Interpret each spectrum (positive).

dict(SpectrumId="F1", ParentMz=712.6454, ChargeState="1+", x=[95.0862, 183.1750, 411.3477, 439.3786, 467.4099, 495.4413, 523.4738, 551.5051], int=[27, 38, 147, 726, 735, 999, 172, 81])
Lipid: TG 40:0 (C43H82O6, [M+NH4]+). Retention 1298 s.
Peaks: 411.3477 C25H47O4+; 439.3786 C27H51O4+; 467.4099 C29H55O4+; 495.4413 C31H59O4+; 523.4738 C33H63O4+ loss of C10H23NO2; 551.5051 C35H67O4+ loss of C8H19NO2

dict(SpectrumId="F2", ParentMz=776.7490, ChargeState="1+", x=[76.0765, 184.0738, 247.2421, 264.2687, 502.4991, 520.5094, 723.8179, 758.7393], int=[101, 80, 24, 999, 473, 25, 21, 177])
Likely formula C50H97NO4 ([M+H]+, ion C50H98NO4+). Retention 1320 s.
Ranked candidates for C50H97NO4 [M+H]+: CCCCCCCCCCCCCC=CC(O)C(COC(=O)CCCCCCCCCCCCCCC)NC(=O)CCCCCCCCCCCCCCC: 0.46; CCCCCCCCCCCCCC=CC(O)C(CO)N(C(=O)CCCCCCCCCCCCCCC)C(=O)CCCCCCCCCCCCCCC: 0.04; other: 0.50
Peaks: 76.0765 C3H10NO+; 264.2687 C18H34N+; 502.4991 C34H64NO+; 758.7393 C50H96NO3+ loss of H2O

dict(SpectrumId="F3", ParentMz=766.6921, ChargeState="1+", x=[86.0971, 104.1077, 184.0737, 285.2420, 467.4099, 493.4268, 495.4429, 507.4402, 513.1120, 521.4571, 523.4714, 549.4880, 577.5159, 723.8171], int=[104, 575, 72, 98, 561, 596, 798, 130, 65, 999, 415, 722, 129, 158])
Ion formula C47H92NO6+; adduct and structure open. Retention 1328 s.
Peaks: 285.2420 C17H33O3+; 467.4099 C29H55O4+; 493.4268 C31H57O4+; 495.4429 C31H59O4+; 507.4402 C32H59O4+; 521.4571 C33H61O4+; 523.4714 C33H63O4+; 549.4880 C35H65O4+

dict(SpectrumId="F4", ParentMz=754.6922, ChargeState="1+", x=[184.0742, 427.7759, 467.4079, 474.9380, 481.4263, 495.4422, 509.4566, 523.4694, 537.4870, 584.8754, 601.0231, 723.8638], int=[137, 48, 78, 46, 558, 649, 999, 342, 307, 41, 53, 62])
[M+NH4]+ of TG 43:0, C46H88O6 (rule-based lipid annotation). Retention 1331 s.
Peaks: 481.4263 C30H57O4+; 495.4422 C31H59O4+; 509.4566 C32H61O4+; 537.4870 C34H65O4+

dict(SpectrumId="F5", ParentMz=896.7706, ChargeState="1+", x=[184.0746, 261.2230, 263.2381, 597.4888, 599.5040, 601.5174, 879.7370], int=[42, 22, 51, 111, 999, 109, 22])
Level 3: TG 54:6 | C57H98O6 | [M+NH4]+. Retention 1340 s.
Peaks: 263.2381 C18H31O+; 597.4888 C39H65O4+; 599.5040 C39H67O4+

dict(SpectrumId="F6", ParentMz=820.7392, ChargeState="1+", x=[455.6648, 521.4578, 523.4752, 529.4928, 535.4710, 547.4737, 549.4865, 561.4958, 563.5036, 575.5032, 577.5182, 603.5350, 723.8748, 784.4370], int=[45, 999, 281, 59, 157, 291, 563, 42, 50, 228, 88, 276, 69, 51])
Level 3: TG 48:2 | C51H94O6 | [M+NH4]+. Retention 1353 s.
Peaks: 521.4578 C33H61O4+; 523.4752 C33H63O4+; 547.4737 C35H63O4+; 563.5036 C36H67O4+; 575.5032 C37H67O4+; 577.5182 C37H69O4+; 603.5350 C39H71O4+

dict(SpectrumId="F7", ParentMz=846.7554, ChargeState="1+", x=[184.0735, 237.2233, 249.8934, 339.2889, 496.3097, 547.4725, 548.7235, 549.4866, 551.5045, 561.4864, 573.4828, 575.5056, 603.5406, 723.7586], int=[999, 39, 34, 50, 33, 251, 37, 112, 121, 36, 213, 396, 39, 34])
Level 3: TG 50:3 | C53H96O6 | [M+NH4]+. Retention 1361 s.
Peaks: 339.2889 C21H39O3+; 547.4725 C35H63O4+; 551.5045 C35H67O4+; 575.5056 C37H67O4+

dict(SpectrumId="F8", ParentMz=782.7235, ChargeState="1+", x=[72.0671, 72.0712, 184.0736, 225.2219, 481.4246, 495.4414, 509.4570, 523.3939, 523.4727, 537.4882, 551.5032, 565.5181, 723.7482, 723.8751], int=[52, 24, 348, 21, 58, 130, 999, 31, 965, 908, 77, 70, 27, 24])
Lipid: TG 45:0 (C48H92O6, [M+NH4]+). Retention 1363 s.
Peaks: 481.4246 C30H57O4+; 495.4414 C31H59O4+; 509.4570 C32H61O4+; 523.4727 C33H63O4+; 537.4882 C34H65O4+; 551.5032 C35H67O4+; 565.5181 C36H69O4+

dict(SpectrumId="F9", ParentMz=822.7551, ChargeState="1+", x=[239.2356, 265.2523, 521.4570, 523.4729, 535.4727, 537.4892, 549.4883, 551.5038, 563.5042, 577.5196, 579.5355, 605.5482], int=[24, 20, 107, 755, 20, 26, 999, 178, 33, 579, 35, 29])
[M+NH4]+ of TG 48:1, C51H96O6 (rule-based lipid annotation). Retention 1374 s.
Peaks: 521.4570 C33H61O4+; 523.4729 C33H63O4+; 549.4883 C35H65O4+; 551.5038 C35H67O4+; 577.5196 C37H69O4+

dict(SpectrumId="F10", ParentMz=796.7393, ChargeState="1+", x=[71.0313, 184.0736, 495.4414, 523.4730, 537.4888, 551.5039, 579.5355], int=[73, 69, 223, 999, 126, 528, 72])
[M+NH4]+ of TG 46:0, C49H94O6 (rule-based lipid annotation). Retention 1376 s.
Peaks: 495.4414 C31H59O4+; 523.4730 C33H63O4+; 537.4888 C34H65O4+; 551.5039 C35H67O4+; 579.5355 C37H71O4+

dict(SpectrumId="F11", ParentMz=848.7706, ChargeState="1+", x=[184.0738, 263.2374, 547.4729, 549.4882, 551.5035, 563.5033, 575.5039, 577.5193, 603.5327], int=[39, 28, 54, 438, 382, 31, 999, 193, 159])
[M+NH4]+ of TG 50:2, C53H98O6 (rule-based lipid annotation). Retention 1377 s.
Peaks: 547.4729 C35H63O4+; 549.4882 C35H65O4+; 551.5035 C35H67O4+; 575.5039 C37H67O4+; 577.5193 C37H69O4+

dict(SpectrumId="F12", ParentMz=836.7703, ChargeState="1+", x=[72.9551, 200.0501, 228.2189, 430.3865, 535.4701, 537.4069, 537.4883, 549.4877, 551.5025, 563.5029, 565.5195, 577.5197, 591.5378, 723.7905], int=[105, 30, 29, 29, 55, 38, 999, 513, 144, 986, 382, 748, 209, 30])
Level 3: TG 49:1 | C52H98O6 | [M+NH4]+. Retention 1382 s.
Peaks: 537.4883 C34H65O4+; 549.4877 C35H65O4+; 551.5025 C35H67O4+; 563.5029 C36H67O4+; 565.5195 C36H69O4+; 577.5197 C37H69O4+; 591.5378 C38H71O4+

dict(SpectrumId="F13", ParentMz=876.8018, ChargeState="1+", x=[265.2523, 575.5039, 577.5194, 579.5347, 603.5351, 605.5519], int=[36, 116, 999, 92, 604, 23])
[M+NH4]+ of TG 52:2, C55H102O6 (rule-based lipid annotation). Only the total of carbons and double bonds is known. Retention 1398 s.
Peaks: 575.5039 C37H67O4+; 577.5194 C37H69O4+; 579.5347 C37H71O4+; 603.5351 C39H71O4+

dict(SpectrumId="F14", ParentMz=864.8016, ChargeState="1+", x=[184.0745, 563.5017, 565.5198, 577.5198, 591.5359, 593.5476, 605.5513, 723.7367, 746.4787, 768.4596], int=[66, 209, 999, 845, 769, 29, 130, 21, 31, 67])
Level 3: TG 51:1 | C54H102O6 | [M+NH4]+. Retention 1404 s.
Peaks: 565.5198 C36H69O4+; 577.5198 C37H69O4+; 591.5359 C38H71O4+; 605.5513 C39H73O4+

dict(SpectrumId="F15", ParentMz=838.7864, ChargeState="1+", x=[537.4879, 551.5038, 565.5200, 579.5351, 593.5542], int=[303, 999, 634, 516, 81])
triacylglycerol; TG 49:0; C52H100O6; [M+NH4]+. Retention 1409 s.
Peaks: 537.4879 C34H65O4+; 551.5038 C35H67O4+; 565.5200 C36H69O4+; 579.5351 C37H71O4+

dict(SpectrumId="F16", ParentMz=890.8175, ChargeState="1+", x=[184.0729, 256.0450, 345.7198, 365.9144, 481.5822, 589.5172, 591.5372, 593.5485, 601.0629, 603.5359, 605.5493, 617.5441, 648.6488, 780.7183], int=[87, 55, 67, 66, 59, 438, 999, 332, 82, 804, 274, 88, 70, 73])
Level 3: TG 53:2 | C56H104O6 | [M+NH4]+. Retention 1414 s.
Peaks: 591.5372 C38H71O4+; 603.5359 C39H71O4+; 605.5493 C39H73O4+

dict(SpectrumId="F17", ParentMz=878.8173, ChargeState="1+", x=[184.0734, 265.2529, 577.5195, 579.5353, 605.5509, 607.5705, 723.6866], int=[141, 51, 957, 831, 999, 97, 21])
triacylglycerol; TG 52:1; C55H104O6; [M+NH4]+. Retention 1426 s.
Peaks: 265.2529 C18H33O+; 577.5195 C37H69O4+; 579.5353 C37H71O4+; 605.5509 C39H73O4+

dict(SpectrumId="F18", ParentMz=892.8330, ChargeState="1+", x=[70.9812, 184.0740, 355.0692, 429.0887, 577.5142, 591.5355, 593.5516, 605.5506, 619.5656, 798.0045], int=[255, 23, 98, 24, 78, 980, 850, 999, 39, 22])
[M+NH4]+ of TG 53:1, C56H106O6 (rule-based lipid annotation). Retention 1427 s.
Peaks: 591.5355 C38H71O4+; 593.5516 C38H73O4+; 605.5506 C39H73O4+

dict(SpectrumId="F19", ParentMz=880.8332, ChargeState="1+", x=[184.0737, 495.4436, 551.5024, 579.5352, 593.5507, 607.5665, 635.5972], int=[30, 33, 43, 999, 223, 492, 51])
Level 3: TG 52:0 | C55H106O6 | [M+NH4]+. Only the total of carbons and double bonds is known. Retention 1448 s.
Peaks: 579.5352 C37H71O4+; 593.5507 C38H73O4+; 607.5665 C39H75O4+; 635.5972 C41H79O4+

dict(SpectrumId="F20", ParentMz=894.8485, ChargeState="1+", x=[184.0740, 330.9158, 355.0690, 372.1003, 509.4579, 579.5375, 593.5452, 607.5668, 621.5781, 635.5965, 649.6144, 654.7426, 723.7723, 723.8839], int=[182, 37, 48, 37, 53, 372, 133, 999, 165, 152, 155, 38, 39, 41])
triacylglycerol; TG 53:0; C56H108O6; [M+NH4]+. Retention 1456 s.
Peaks: 509.4579 C32H61O4+; 579.5375 C37H71O4+; 607.5668 C39H75O4+; 635.5965 C41H79O4+; 649.6144 C42H81O4+

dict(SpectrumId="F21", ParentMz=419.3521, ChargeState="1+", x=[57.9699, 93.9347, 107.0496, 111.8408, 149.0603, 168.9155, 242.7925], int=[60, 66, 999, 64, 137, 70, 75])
Ion formula C27H47O3+; adduct and structure open. Retention 1468 s.
Ranked candidates for C27H46O3 [M+H]+: octadecyl 3-(4-hydroxyphenyl)propanoate, CCCCCCCCCCCCCCCCCCOC(=O)CCc1ccc(O)cc1: 0.17; 3-(4-hydroxyphenyl)propyl octadecanoate, CCCCCCCCCCCCCCCCCC(=O)OCCCc1ccc(O)cc1: 0.11; 21-(4-hydroxyphenyl)henicosanoic acid, O=C(O)CCCCCCCCCCCCCCCCCCCCc1ccc(O)cc1: 0.10; nonadecyl 2-(4-hydroxyphenyl)acetate, CCCCCCCCCCCCCCCCCCCOC(=O)Cc1ccc(O)cc1: 0.04; CCCCCCCCCCCCCCCC(=O)OCc1ccc(OC(C)(C)C)cc1 (in silico): 0.03; other: 0.55
Peaks: 107.0496 C7H7O+; 149.0603 C9H9O2+

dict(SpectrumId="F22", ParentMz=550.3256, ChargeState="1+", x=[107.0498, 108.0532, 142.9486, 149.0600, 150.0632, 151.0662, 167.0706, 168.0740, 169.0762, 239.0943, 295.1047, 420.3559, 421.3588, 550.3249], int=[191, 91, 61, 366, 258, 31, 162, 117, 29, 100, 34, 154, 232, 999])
Unknown. Retention 1496 s.

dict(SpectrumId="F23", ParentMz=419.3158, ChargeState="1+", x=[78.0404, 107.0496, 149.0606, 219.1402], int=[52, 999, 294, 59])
Ion formula C26H43O4+; adduct and structure open. Retention 1509 s.
Peaks: 107.0496 C7H7O+; 149.0606 C9H9O2+

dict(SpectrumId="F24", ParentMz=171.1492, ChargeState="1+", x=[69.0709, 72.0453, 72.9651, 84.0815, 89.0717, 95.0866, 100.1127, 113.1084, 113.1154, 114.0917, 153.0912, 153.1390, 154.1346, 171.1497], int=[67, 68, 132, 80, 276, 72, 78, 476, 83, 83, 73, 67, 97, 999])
Likely formula C9H18N2O ([M+H]+, ion C9H19N2O+). Retention 1521 s.
Peaks: 69.0709 C5H9+ loss of C4H10N2O; 72.0453 C3H6NO+ loss of C6H13N; 84.0815 C5H10N+ loss of C4H9NO; 89.0717 C3H9N2O+ loss of C6H10; 95.0866 C7H11+ loss of C2H8N2O; 100.1127 C6H14N+ loss of C3H5NO; 113.1084 C6H13N2+ loss of C3H6O; 114.0917 C6H12NO+ loss of C3H7N; 153.1390 C9H17N2+ loss of H2O; 171.1497 C9H19N2O+ precursor

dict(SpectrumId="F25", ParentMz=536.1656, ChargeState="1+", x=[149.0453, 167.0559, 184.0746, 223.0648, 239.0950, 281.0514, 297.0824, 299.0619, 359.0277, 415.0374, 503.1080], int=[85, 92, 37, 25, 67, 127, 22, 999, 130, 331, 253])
Unknown. Retention 1667 s.

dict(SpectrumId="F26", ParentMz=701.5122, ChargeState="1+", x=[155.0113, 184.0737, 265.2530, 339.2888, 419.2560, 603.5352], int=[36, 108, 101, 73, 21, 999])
Likely formula C39H73O8P ([M+H]+, ion C39H74O8P+). Retention 1703 s.
Peaks: 265.2530 C18H33O+; 339.2888 C21H39O3+; 603.5352 C39H71O4+ loss of H3PO4

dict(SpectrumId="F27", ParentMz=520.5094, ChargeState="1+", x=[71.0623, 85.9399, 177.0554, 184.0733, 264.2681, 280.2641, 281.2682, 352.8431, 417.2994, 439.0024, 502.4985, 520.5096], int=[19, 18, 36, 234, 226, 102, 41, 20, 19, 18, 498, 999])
Lipid: Cer 18:1;O2/16:0 (C34H67NO3, [M+H-H2O]+). Retention 1712 s.
Peaks: 264.2681 C18H34N+; 280.2641 C18H34NO+; 502.4985 C34H64NO+ loss of H2O; 520.5096 C34H66NO2+ precursor

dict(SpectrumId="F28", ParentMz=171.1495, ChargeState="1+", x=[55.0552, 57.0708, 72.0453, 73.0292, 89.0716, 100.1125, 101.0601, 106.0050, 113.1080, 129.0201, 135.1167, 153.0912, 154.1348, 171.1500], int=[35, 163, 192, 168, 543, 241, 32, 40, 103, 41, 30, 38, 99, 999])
Likely formula C9H18N2O ([M+H]+, ion C9H19N2O+). Retention 1730 s.
Peaks: 55.0552 C4H7+ loss of C5H12N2O; 57.0708 C4H9+ loss of C5H10N2O; 72.0453 C3H6NO+ loss of C6H13N; 89.0716 C3H9N2O+ loss of C6H10; 100.1125 C6H14N+ loss of C3H5NO; 113.1080 C6H13N2+ loss of C3H6O; 171.1500 C9H19N2O+ precursor

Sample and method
MS platform: Q Exactive
Run details: material: lipid standard mix; run type: standard
Title: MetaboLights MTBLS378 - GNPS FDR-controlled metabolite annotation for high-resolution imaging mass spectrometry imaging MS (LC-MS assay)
